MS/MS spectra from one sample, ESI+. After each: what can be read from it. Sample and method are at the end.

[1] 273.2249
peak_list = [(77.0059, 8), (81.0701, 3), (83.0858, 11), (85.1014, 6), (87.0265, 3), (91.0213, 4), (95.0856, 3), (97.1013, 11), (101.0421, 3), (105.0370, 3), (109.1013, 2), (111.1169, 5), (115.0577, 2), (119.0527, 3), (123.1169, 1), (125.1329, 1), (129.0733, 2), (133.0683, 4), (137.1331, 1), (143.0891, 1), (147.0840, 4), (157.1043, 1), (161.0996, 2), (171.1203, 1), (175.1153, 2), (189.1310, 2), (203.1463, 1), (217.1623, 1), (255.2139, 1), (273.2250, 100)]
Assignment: Likely formula C16H32OS ([M+H]+, ion C16H33OS+). Confidence 0.90. Retention 10.8 min.
Fragment ions: m/z 77.0059 C2H5OS+ | m/z 81.0701 C6H9+ | m/z 83.0858 C6H11+ | m/z 85.1014 C6H13+ | m/z 87.0265 C4H7S+ | m/z 91.0213 C3H7OS+ | m/z 95.0856 C7H11+ | m/z 97.1013 C7H13+ | m/z 101.0421 C5H9S+ | m/z 105.0370 C4H9OS+ | m/z 109.1013 C8H13+ | m/z 111.1169 C8H15+ | m/z 115.0577 C6H11S+ | m/z 119.0527 C5H11OS+ | m/z 123.1169 C9H15+ | m/z 125.1329 C9H17+ | m/z 129.0733 C7H13S+ | m/z 133.0683 C6H13OS+ | m/z 137.1331 C10H17+ | m/z 143.0891 C8H15S+ | m/z 147.0840 C7H15OS+ | m/z 157.1043 C9H17S+ | m/z 161.0996 C8H17OS+ | m/z 171.1203 C10H19S+ | m/z 175.1153 C9H19OS+ (loss of C7H14) | m/z 189.1310 C10H21OS+ (loss of C6H12) | m/z 203.1463 C11H23OS+ (loss of C5H10) | m/z 217.1623 C12H25OS+ (loss of C4H8) | m/z 255.2139 C16H31S+ (loss of H2O) | m/z 273.2250 precursor

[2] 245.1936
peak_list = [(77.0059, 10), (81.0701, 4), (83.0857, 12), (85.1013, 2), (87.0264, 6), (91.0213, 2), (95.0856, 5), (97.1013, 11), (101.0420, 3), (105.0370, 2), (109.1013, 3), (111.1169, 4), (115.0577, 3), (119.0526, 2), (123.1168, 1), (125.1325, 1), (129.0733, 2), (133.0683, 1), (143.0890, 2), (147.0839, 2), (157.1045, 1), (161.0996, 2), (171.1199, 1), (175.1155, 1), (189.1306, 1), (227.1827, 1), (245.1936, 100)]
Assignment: Likely formula C14H28OS ([M+H]+, ion C14H29OS+). Confidence 0.90. Retention 10.4 min.
Fragment ions: m/z 77.0059 C2H5OS+ | m/z 81.0701 C6H9+ | m/z 83.0857 C6H11+ | m/z 85.1013 C6H13+ | m/z 87.0264 C4H7S+ | m/z 91.0213 C3H7OS+ | m/z 95.0856 C7H11+ | m/z 97.1013 C7H13+ | m/z 101.0420 C5H9S+ | m/z 105.0370 C4H9OS+ | m/z 109.1013 C8H13+ | m/z 111.1169 C8H15+ | m/z 115.0577 C6H11S+ | m/z 119.0526 C5H11OS+ | m/z 123.1168 C9H15+ | m/z 125.1325 C9H17+ | m/z 129.0733 C7H13S+ | m/z 133.0683 C6H13OS+ | m/z 143.0890 C8H15S+ | m/z 147.0839 C7H15OS+ (loss of C7H14) | m/z 157.1045 C9H17S+ (loss of C5H12O) | m/z 161.0996 C8H17OS+ (loss of C6H12) | m/z 171.1199 C10H19S+ (loss of C4H10O) | m/z 175.1155 C9H19OS+ (loss of C5H10) | m/z 189.1306 C10H21OS+ (loss of C4H8) | m/z 227.1827 C14H27S+ (loss of H2O) | m/z 245.1936 precursor

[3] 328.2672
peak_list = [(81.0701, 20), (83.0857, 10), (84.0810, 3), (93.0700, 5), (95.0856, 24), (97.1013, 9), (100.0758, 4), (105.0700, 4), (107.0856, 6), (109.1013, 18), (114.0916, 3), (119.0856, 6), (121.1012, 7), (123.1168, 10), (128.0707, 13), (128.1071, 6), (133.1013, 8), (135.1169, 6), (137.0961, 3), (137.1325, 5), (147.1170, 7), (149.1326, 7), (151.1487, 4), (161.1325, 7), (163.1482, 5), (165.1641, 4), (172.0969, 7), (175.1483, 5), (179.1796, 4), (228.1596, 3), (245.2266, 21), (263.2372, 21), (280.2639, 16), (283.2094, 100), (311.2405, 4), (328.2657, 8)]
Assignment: C19H38NOS+ fits the precursor and fragments; [M+H]+ of C19H37NOS. Structure not assigned. Retention 10.6 min.
Fragment ions: m/z 81.0701 C6H9+ | m/z 83.0857 C6H11+ | m/z 93.0700 C7H9+ | m/z 95.0856 C7H11+ | m/z 97.1013 C7H13+ | m/z 100.0758 C5H10NO+ | m/z 105.0700 C8H9+ | m/z 107.0856 C8H11+ | m/z 109.1013 C8H13+ | m/z 119.0856 C9H11+ | m/z 121.1012 C9H13+ | m/z 123.1168 C9H15+ | m/z 128.1071 C7H14NO+ | m/z 133.1013 C10H13+ | m/z 135.1169 C10H15+ | m/z 137.1325 C10H17+ | m/z 147.1170 C11H15+ | m/z 149.1326 C11H17+ | m/z 161.1325 C12H17+ | m/z 163.1482 C12H19+ | m/z 175.1483 C13H19+ | m/z 245.2266 C18H29+ (loss of CH9NOS) | m/z 263.2372 C18H31O+ (loss of CH7NS) | m/z 280.2639 C18H34NO+ (loss of CH4S) | m/z 283.2094 C17H31OS+ (loss of C2H7N) | m/z 311.2405 C19H35OS+ (loss of NH3) | m/z 328.2657 precursor

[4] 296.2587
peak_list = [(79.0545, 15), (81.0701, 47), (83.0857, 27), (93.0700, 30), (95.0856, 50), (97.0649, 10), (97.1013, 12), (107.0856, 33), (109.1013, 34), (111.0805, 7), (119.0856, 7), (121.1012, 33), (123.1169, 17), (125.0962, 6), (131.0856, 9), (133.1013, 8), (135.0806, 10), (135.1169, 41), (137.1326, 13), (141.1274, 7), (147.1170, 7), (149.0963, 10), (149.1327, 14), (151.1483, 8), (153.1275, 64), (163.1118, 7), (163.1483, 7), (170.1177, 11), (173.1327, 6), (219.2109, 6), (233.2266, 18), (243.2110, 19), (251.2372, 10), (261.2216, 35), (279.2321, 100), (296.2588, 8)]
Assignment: Ion formula C18H34NO2+; adduct and structure open. Confidence 1.00. Retention 10.4 min.
Fragment ions: m/z 79.0545 C6H7+ | m/z 81.0701 C6H9+ | m/z 83.0857 C6H11+ | m/z 93.0700 C7H9+ | m/z 95.0856 C7H11+ | m/z 97.0649 C6H9O+ | m/z 97.1013 C7H13+ | m/z 107.0856 C8H11+ | m/z 109.1013 C8H13+ | m/z 111.0805 C7H11O+ | m/z 119.0856 C9H11+ | m/z 121.1012 C9H13+ | m/z 123.1169 C9H15+ | m/z 125.0962 C8H13O+ | m/z 131.0856 C10H11+ | m/z 133.1013 C10H13+ | m/z 135.0806 C9H11O+ | m/z 135.1169 C10H15+ | m/z 137.1326 C10H17+ | m/z 141.1274 C9H17O+ | m/z 147.1170 C11H15+ | m/z 149.0963 C10H13O+ | m/z 149.1327 C11H17+ | m/z 151.1483 C11H19+ | m/z 153.1275 C10H17O+ | m/z 163.1483 C12H19+ | m/z 170.1177 C9H16NO2+ | m/z 219.2109 C16H27+ (loss of C2H7NO2) | m/z 233.2266 C17H29+ (loss of CH5NO2) | m/z 243.2110 C18H27+ (loss of 2 H2O + NH3) | m/z 251.2372 C17H31O+ (loss of CH3NO) | m/z 261.2216 C18H29O+ (loss of H2O + NH3) | m/z 279.2321 C18H31O2+ (loss of NH3) | m/z 296.2588 precursor

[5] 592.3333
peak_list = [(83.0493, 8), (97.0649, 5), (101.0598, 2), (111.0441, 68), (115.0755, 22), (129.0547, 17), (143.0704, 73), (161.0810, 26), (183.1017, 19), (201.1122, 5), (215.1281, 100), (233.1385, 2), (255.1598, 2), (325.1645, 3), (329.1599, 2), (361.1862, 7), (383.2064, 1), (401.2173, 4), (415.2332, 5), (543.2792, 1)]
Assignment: Likely formula C28H46O12 ([M+NH4]+, ion C28H50NO12+). Confidence 0.98. Retention 10.2 min.
Fragment ions: m/z 83.0493 C5H7O+ | m/z 97.0649 C6H9O+ | m/z 111.0441 C6H7O2+ | m/z 115.0755 C6H11O2+ | m/z 129.0547 C6H9O3+ | m/z 143.0704 C7H11O3+ | m/z 161.0810 C7H13O4+ | m/z 183.1017 C10H15O3+ | m/z 201.1122 C10H17O4+ | m/z 215.1281 C11H19O4+ | m/z 361.1862 C17H29O8+ | m/z 401.2173 C20H33O8+ | m/z 415.2332 C21H35O8+

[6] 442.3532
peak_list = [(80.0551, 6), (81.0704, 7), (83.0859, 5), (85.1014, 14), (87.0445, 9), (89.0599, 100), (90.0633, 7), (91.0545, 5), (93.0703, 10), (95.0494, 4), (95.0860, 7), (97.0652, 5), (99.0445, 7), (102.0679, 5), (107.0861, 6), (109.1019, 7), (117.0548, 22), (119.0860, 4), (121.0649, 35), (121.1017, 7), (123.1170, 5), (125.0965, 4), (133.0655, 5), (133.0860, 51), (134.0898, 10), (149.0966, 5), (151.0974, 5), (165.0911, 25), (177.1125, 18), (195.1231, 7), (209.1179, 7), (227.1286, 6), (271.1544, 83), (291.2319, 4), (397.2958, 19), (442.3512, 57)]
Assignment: Ion formula C25H48NO5+; adduct and structure open. Confidence 0.99. Retention 10.8 min.
Fragment ions: m/z 81.0704 C6H9+ | m/z 83.0859 C6H11+ | m/z 85.1014 C6H13+ | m/z 87.0445 C4H7O2+ | m/z 91.0545 C7H7+ | m/z 93.0703 C7H9+ | m/z 95.0494 C6H7O+ | m/z 95.0860 C7H11+ | m/z 97.0652 C6H9O+ | m/z 99.0445 C5H7O2+ | m/z 107.0861 C8H11+ | m/z 109.1019 C8H13+ | m/z 117.0548 C5H9O3+ | m/z 119.0860 C9H11+ | m/z 121.0649 C8H9O+ | m/z 121.1017 C9H13+ | m/z 123.1170 C9H15+ | m/z 125.0965 C8H13O+ | m/z 133.0655 C9H9O+ | m/z 149.0966 C10H13O+ | m/z 151.0974 C6H15O4+ | m/z 165.0911 C10H13O2+ | m/z 195.1231 C8H19O5+ | m/z 209.1179 C12H17O3+ | m/z 227.1286 C12H19O4+ | m/z 271.1544 C14H23O5+ | m/z 397.2958 C23H41O5+ (loss of C2H7N) | m/z 442.3512 precursor

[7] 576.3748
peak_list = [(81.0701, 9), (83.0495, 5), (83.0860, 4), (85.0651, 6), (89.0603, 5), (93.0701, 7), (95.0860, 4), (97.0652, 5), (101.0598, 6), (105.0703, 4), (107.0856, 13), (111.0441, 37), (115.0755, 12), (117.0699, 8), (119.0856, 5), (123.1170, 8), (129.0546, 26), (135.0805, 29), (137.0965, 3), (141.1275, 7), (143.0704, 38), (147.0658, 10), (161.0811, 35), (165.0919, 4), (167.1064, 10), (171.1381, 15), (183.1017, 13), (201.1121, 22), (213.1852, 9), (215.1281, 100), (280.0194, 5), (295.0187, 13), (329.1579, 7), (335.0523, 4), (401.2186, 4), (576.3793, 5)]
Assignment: Likely formula C29H50O10 ([M+NH4]+, ion C29H54NO10+). Confidence 0.98. Retention 10.7 min.
Fragment ions: m/z 81.0701 C6H9+ | m/z 83.0495 C5H7O+ | m/z 83.0860 C6H11+ | m/z 85.0651 C5H9O+ | m/z 89.0603 C4H9O2+ | m/z 93.0701 C7H9+ | m/z 97.0652 C6H9O+ | m/z 101.0598 C5H9O2+ | m/z 107.0856 C8H11+ | m/z 111.0441 C6H7O2+ | m/z 115.0755 C6H11O2+ | m/z 117.0699 C9H9+ | m/z 119.0856 C9H11+ | m/z 123.1170 C9H15+ | m/z 129.0546 C6H9O3+ | m/z 135.0805 C9H11O+ | m/z 141.1275 C9H17O+ | m/z 143.0704 C7H11O3+ | m/z 147.0658 C6H11O4+ | m/z 161.0811 C7H13O4+ | m/z 165.0919 C10H13O2+ | m/z 167.1064 C10H15O2+ | m/z 171.1381 C10H19O2+ | m/z 183.1017 C10H15O3+ | m/z 201.1121 C10H17O4+ | m/z 213.1852 C13H25O2+ | m/z 215.1281 C11H19O4+ | m/z 576.3793 precursor

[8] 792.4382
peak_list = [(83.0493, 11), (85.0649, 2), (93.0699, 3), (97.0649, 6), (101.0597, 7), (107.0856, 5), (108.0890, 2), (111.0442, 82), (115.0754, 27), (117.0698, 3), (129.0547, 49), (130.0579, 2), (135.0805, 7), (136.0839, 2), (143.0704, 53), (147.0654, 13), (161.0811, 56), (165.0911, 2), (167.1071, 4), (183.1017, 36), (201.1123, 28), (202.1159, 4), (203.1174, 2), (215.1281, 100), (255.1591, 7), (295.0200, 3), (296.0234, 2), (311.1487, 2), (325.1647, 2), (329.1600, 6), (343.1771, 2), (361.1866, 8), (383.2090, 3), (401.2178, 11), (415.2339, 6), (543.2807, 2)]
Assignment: Likely formula C38H62O16 ([M+NH4]+, ion C38H66NO16+). Likely class: Carboxylic acids and derivatives. Confidence 0.97. Retention 10.5 min.
Fragment ions: m/z 83.0493 C5H7O+ | m/z 97.0649 C6H9O+ | m/z 101.0597 C5H9O2+ | m/z 107.0856 C8H11+ | m/z 111.0442 C6H7O2+ | m/z 115.0754 C6H11O2+ | m/z 129.0547 C6H9O3+ | m/z 135.0805 C9H11O+ | m/z 143.0704 C7H11O3+ | m/z 147.0654 C6H11O4+ | m/z 161.0811 C7H13O4+ | m/z 167.1071 C10H15O2+ | m/z 183.1017 C10H15O3+ | m/z 201.1123 C10H17O4+ | m/z 215.1281 C11H19O4+ | m/z 255.1591 C14H23O4+ | m/z 329.1600 C16H25O7+ | m/z 361.1866 C17H29O8+ | m/z 401.2178 C20H33O8+ | m/z 415.2339 C21H35O8+

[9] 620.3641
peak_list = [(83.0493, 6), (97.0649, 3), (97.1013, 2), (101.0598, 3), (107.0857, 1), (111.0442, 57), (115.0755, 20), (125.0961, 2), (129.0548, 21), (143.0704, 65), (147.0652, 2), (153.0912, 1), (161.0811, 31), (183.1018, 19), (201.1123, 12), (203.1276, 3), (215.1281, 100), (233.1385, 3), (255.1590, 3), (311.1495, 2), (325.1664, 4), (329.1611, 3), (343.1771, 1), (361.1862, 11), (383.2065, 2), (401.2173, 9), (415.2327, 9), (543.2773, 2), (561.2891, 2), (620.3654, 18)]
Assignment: Likely formula C30H50O12 ([M+NH4]+, ion C30H54NO12+). Confidence 0.91. Retention 10.2 min.
Fragment ions: m/z 83.0493 C5H7O+ | m/z 111.0442 C6H7O2+ | m/z 115.0755 C6H11O2+ | m/z 129.0548 C6H9O3+ | m/z 143.0704 C7H11O3+ | m/z 161.0811 C7H13O4+ | m/z 183.1018 C10H15O3+ | m/z 201.1123 C10H17O4+ | m/z 215.1281 C11H19O4+ | m/z 361.1862 C17H29O8+ | m/z 401.2173 C20H33O8+ | m/z 415.2327 C21H35O8+ | m/z 620.3654 precursor

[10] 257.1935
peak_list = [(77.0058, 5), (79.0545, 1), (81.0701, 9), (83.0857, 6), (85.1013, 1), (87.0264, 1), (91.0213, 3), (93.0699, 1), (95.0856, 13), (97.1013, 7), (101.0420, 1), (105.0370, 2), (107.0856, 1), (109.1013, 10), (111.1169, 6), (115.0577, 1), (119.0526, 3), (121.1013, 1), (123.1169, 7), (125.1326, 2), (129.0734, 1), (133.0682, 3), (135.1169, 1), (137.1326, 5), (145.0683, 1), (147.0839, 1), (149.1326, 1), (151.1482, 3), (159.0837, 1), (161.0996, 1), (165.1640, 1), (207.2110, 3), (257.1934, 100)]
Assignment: Ion formula C15H29OS+; adduct and structure open. Confidence 0.95. Retention 10.2 min.
Fragment ions: m/z 77.0058 C2H5OS+ | m/z 79.0545 C6H7+ | m/z 81.0701 C6H9+ | m/z 83.0857 C6H11+ | m/z 85.1013 C6H13+ | m/z 87.0264 C4H7S+ | m/z 91.0213 C3H7OS+ | m/z 93.0699 C7H9+ | m/z 95.0856 C7H11+ | m/z 97.1013 C7H13+ | m/z 101.0420 C5H9S+ | m/z 105.0370 C4H9OS+ | m/z 107.0856 C8H11+ | m/z 109.1013 C8H13+ | m/z 111.1169 C8H15+ | m/z 115.0577 C6H11S+ | m/z 119.0526 C5H11OS+ | m/z 121.1013 C9H13+ | m/z 123.1169 C9H15+ | m/z 125.1326 C9H17+ | m/z 129.0734 C7H13S+ | m/z 133.0682 C6H13OS+ | m/z 135.1169 C10H15+ | m/z 137.1326 C10H17+ | m/z 147.0839 C7H15OS+ | m/z 149.1326 C11H17+ | m/z 151.1482 C11H19+ | m/z 159.0837 C8H15OS+ (loss of C7H14) | m/z 161.0996 C8H17OS+ (loss of C7H12) | m/z 165.1640 C12H21+ (loss of C3H8OS) | m/z 207.2110 C15H27+ (loss of H2OS) | m/z 257.1934 precursor

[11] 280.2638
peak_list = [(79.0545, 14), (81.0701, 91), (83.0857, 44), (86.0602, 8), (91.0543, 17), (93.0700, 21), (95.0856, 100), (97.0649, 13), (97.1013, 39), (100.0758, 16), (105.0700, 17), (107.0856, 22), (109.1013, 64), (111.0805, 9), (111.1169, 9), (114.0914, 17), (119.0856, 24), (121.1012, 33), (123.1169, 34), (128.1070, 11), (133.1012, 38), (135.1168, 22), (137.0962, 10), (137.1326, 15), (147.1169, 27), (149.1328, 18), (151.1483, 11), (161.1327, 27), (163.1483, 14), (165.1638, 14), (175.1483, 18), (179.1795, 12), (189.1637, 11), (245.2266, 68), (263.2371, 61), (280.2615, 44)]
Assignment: Ion formula C18H34NO+; adduct and structure open. Likely class: Fatty Acyls. Confidence 0.99. Retention 10.6 min.
Fragment ions: m/z 79.0545 C6H7+ | m/z 81.0701 C6H9+ | m/z 83.0857 C6H11+ | m/z 86.0602 C4H8NO+ | m/z 91.0543 C7H7+ | m/z 93.0700 C7H9+ | m/z 95.0856 C7H11+ | m/z 97.0649 C6H9O+ | m/z 97.1013 C7H13+ | m/z 100.0758 C5H10NO+ | m/z 105.0700 C8H9+ | m/z 107.0856 C8H11+ | m/z 109.1013 C8H13+ | m/z 111.0805 C7H11O+ | m/z 111.1169 C8H15+ | m/z 114.0914 C6H12NO+ | m/z 119.0856 C9H11+ | m/z 121.1012 C9H13+ | m/z 123.1169 C9H15+ | m/z 128.1070 C7H14NO+ | m/z 133.1012 C10H13+ | m/z 135.1168 C10H15+ | m/z 137.0962 C9H13O+ | m/z 137.1326 C10H17+ | m/z 147.1169 C11H15+ | m/z 149.1328 C11H17+ | m/z 151.1483 C11H19+ | m/z 163.1483 C12H19+ | m/z 165.1638 C12H21+ | m/z 179.1795 C13H23+ | m/z 245.2266 C18H29+ (loss of H2O + NH3) | m/z 263.2371 C18H31O+ (loss of NH3) | m/z 280.2615 precursor

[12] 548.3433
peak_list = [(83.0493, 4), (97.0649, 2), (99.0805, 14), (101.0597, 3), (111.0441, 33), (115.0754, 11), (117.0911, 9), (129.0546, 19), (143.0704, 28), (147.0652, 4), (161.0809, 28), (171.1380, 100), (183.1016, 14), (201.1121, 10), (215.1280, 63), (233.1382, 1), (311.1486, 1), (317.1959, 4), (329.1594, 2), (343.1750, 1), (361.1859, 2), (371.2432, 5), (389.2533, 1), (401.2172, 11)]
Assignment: Likely formula C27H46O10 ([M+NH4]+, ion C27H50NO10+). Confidence 0.99. Retention 10.7 min.
Fragment ions: m/z 99.0805 C6H11O+ | m/z 111.0441 C6H7O2+ | m/z 115.0754 C6H11O2+ | m/z 117.0911 C6H13O2+ | m/z 129.0546 C6H9O3+ | m/z 143.0704 C7H11O3+ | m/z 147.0652 C6H11O4+ | m/z 161.0809 C7H13O4+ | m/z 171.1380 C10H19O2+ | m/z 183.1016 C10H15O3+ | m/z 201.1121 C10H17O4+ | m/z 215.1280 C11H19O4+ | m/z 371.2432 C20H35O6+ | m/z 401.2172 C20H33O8+

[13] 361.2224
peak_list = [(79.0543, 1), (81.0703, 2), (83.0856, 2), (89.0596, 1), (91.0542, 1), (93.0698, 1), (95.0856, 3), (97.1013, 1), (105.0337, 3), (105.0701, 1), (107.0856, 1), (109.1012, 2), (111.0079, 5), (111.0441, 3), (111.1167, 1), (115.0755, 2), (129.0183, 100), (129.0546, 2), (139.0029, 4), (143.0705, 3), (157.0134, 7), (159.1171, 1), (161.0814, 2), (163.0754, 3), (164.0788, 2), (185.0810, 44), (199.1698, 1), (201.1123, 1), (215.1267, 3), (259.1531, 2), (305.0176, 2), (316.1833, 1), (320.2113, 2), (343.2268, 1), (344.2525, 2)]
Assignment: [M+H]+ of C18H32O7: Tributyl citrate, CCCCOC(=O)CC(O)(CC(=O)OCCCC)C(=O)OCCCC, or an isomer much like it. Likely class: Carboxylic acids and derivatives. Confidence 0.97. Retention 10.6 min.
Fragment ions: m/z 111.0079 C5H3O3+ | m/z 129.0183 C5H5O4+ | m/z 157.0134 C6H5O5+ | m/z 185.0810 C9H13O4+
Chance of each structure for C18H32O7 [M+H]+: Tributyl citrate, CCCCOC(=O)CC(O)(CC(=O)OCCCC)C(=O)OCCCC (29%) | tris(2-methylpropyl) 2-hydroxypropane-1,2,3-tricarboxylate, CC(C)COC(=O)CC(O)(CC(=O)OCC(C)C)C(=O)OCC(C)C (4%) | not listed (67%)

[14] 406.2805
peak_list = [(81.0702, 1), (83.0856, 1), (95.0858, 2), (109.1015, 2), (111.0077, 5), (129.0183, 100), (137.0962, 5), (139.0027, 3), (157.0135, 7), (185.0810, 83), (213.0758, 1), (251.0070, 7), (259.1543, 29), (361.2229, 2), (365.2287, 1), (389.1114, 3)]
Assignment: Likely formula C20H36O7 ([M+NH4]+, ion C20H40NO7+). Likely class: Carboxylic acids and derivatives. Confidence 0.99. Retention 10.6 min.
Fragment ions: m/z 111.0077 C5H3O3+ | m/z 129.0183 C5H5O4+ | m/z 137.0962 C9H13O+ | m/z 157.0135 C6H5O5+ | m/z 185.0810 C9H13O4+ | m/z 259.1543 C13H23O5+
Chance of each structure for C20H36O7 [M+NH4]+: CCCCCCOC(=O)C(O)(CC(=O)OCCCC)CC(=O)OCCCC (28%) | CCCCCCOC(=O)CC(O)(CC(=O)OCCCC)C(=O)OCCCC (in silico) (15%) | tributyl 2-ethoxypropane-1,2,3-tricarboxylate, CCCCOC(=O)CC(CC(=O)OCCCC)(OCC)C(=O)OCCCC (4%) | not listed (53%)

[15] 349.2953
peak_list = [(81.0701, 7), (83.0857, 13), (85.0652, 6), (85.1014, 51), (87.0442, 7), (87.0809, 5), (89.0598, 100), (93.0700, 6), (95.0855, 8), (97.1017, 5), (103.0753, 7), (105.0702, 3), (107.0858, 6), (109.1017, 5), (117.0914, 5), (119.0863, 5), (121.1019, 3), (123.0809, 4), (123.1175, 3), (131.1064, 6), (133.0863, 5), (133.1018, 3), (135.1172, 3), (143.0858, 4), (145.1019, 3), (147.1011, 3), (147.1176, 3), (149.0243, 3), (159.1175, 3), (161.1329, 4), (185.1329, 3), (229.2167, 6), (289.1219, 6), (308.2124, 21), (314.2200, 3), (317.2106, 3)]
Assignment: Likely formula C19H40O5 ([M+H]+, ion C19H41O5+). Likely class: Organooxygen compounds. Confidence 0.96. Retention 10.7 min.
Fragment ions: m/z 81.0701 C6H9+ | m/z 83.0857 C6H11+ | m/z 85.0652 C5H9O+ | m/z 85.1014 C6H13+ | m/z 87.0442 C4H7O2+ | m/z 87.0809 C5H11O+ | m/z 93.0700 C7H9+ | m/z 95.0855 C7H11+ | m/z 97.1017 C7H13+ | m/z 103.0753 C5H11O2+ | m/z 107.0858 C8H11+ | m/z 109.1017 C8H13+ | m/z 117.0914 C6H13O2+ | m/z 119.0863 C9H11+ | m/z 123.0809 C8H11O+ | m/z 131.1064 C7H15O2+ | m/z 229.2167 C14H29O2+
Chance of each structure for C19H40O5 [M+H]+: 2-[2-[2-(2-undecoxyethoxy)ethoxy]ethoxy]ethanol, CCCCCCCCCCCOCCOCCOCCOCCO (11%) | not listed (89%)

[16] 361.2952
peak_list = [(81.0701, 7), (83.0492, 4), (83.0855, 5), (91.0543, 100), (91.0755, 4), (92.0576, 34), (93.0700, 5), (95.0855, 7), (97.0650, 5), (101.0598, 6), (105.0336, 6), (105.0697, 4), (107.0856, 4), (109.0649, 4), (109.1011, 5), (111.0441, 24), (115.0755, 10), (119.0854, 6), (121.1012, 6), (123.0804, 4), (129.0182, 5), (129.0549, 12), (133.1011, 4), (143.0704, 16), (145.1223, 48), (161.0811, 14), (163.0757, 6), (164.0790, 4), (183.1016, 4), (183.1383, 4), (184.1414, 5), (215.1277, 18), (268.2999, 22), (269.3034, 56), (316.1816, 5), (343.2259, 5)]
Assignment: Ion formula C20H41O5+; adduct and structure open. Another ion of the same compound would help confirm this. Confidence 0.95. Retention 10.4 min.
Fragment ions: m/z 81.0701 C6H9+ | m/z 83.0492 C5H7O+ | m/z 83.0855 C6H11+ | m/z 91.0543 C7H7+ | m/z 93.0700 C7H9+ | m/z 95.0855 C7H11+ | m/z 97.0650 C6H9O+ | m/z 101.0598 C5H9O2+ | m/z 105.0336 C7H5O+ | m/z 105.0697 C8H9+ | m/z 109.0649 C7H9O+ | m/z 109.1011 C8H13+ | m/z 111.0441 C6H7O2+ | m/z 115.0755 C6H11O2+ | m/z 119.0854 C9H11+ | m/z 121.1012 C9H13+ | m/z 123.0804 C8H11O+ | m/z 129.0549 C6H9O3+ | m/z 133.1011 C10H13+ | m/z 143.0704 C7H11O3+ | m/z 145.1223 C8H17O2+ | m/z 161.0811 C7H13O4+ | m/z 183.1016 C10H15O3+ | m/z 183.1383 C11H19O2+

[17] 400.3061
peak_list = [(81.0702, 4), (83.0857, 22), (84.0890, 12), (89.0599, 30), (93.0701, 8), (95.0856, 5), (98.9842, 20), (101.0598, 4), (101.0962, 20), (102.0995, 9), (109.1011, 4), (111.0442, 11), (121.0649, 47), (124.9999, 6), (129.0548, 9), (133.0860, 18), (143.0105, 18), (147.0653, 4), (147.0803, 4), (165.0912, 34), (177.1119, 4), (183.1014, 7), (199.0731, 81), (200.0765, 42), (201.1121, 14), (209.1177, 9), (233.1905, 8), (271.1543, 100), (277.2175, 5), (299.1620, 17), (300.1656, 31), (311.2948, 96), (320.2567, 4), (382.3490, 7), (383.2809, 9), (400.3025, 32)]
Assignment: Likely formula C22H38O5 ([M+NH4]+, ion C22H42NO5+). Confidence 0.95. Retention 10.5 min.
Fragment ions: m/z 83.0857 C6H11+ | m/z 93.0701 C7H9+ | m/z 95.0856 C7H11+ | m/z 101.0962 C6H13O+ | m/z 109.1011 C8H13+ | m/z 111.0442 C6H7O2+ | m/z 121.0649 C8H9O+ | m/z 129.0548 C6H9O3+ | m/z 165.0912 C10H13O2+ | m/z 183.1014 C10H15O3+ | m/z 201.1121 C10H17O4+ | m/z 209.1177 C12H17O3+ | m/z 271.1543 C14H23O5+ | m/z 311.2948 C20H39O2+ (loss of C2H3NO3) | m/z 400.3025 precursor
Chance of each structure for C22H38O5 [M+NH4]+: Triton X-45(n=4), CC(C)(C)CC(C)(C)c1ccc(OCCOCCOCCOCCO)cc1 (31%) | not listed (69%)

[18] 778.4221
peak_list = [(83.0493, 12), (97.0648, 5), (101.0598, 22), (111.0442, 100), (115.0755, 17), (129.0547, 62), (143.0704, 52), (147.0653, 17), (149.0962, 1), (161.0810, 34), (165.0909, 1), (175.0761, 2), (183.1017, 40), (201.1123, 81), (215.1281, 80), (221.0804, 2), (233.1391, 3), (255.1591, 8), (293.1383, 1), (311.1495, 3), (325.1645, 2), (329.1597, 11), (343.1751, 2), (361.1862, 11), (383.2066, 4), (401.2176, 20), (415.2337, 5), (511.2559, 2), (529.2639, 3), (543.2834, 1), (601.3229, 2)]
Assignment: Likely formula C37H60O16 ([M+NH4]+, ion C37H64NO16+). Confidence 0.90. Retention 10.2 min.
Fragment ions: m/z 83.0493 C5H7O+ | m/z 97.0648 C6H9O+ | m/z 101.0598 C5H9O2+ | m/z 111.0442 C6H7O2+ | m/z 115.0755 C6H11O2+ | m/z 129.0547 C6H9O3+ | m/z 143.0704 C7H11O3+ | m/z 147.0653 C6H11O4+ | m/z 161.0810 C7H13O4+ | m/z 183.1017 C10H15O3+ | m/z 201.1123 C10H17O4+ | m/z 215.1281 C11H19O4+ | m/z 255.1591 C14H23O4+ | m/z 329.1597 C16H25O7+ | m/z 361.1862 C17H29O8+ | m/z 401.2176 C20H33O8+ | m/z 415.2337 C21H35O8+

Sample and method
Source given for the study: environmental samples
Mass spectrometer: Q Exactive
Preparation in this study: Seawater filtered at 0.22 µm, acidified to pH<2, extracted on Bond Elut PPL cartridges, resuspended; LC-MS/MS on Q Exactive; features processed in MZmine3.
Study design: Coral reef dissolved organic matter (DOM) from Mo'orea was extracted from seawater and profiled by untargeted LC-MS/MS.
Sample: setting: coral reef, Mo'orea; method: Q Exactive LC-MS/MS, PPL extract; material: seawater DOM (PPL extract)
Project: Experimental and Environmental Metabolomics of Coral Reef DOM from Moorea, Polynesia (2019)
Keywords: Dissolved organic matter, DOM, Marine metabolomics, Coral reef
